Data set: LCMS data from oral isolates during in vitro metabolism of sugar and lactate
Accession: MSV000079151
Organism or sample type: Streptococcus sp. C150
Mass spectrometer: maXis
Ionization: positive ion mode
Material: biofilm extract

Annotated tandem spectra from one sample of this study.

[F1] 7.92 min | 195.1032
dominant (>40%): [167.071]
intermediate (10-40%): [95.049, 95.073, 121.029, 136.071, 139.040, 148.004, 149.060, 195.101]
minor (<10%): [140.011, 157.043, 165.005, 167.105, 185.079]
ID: Likely formula C11H14O3 ([M+H]+, ion C11H15O3+).
Ranked candidates for C11H14O3 [M+H]+: Butyl paraben, CCCCOC(=O)c1ccc(O)cc1: 0.09; Ethyl 4-ethoxybenzoate, CCOC(=O)c1ccc(OCC)cc1: 0.08; none of these: 0.83
Peak formulas, by exact mass: 95.049 C6H7O+; 121.029 C7H5O2+ (C4H10O lost); 139.040 C7H7O3+ (C4H8 lost); 149.060 C9H9O2+ (C2H6O lost); 167.071 C9H11O3+ (C2H4 lost); 167.105 C10H15O2+ (CO lost); 195.101 C11H15O3+ (precursor)

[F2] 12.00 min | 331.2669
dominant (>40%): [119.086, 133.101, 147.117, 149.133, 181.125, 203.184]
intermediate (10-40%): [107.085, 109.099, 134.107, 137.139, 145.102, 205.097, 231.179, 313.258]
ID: Ion formula C22H35O2+; adduct and structure open.
Peak formulas, by exact mass: 107.085 C8H11+; 109.099 C8H13+; 119.086 C9H11+; 133.101 C10H13+; 145.102 C11H13+; 147.117 C11H15+; 149.133 C11H17+

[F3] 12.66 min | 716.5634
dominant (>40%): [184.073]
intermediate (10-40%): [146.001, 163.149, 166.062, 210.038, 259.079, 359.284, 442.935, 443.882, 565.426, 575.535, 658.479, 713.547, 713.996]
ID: Level 3: PC O-32:2 | C40H78NO7P | [M+H]+.
Peak formulas, by exact mass: 146.001 C4H5NO3P+; 163.149 C12H19+; 166.062 C5H13NO3P+; 184.073 C5H15NO4P+; 565.426 C30H62O7P+; 575.535 C38H71O3+; 658.479 C36H69NO7P+ (C4H10 lost)

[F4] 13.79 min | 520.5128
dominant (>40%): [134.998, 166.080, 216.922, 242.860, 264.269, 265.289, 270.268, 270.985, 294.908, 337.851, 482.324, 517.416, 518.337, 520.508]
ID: Fragments are those of a ceramide. Mass fits Cer 18:1;O2/16:0, C34H67NO3, as [M+H-H2O]+. Double-bond positions are not determined.
Peak formulas, by exact mass: 264.269 C18H34N+; 265.289 C19H37+; 520.508 C34H66NO2+ (precursor)
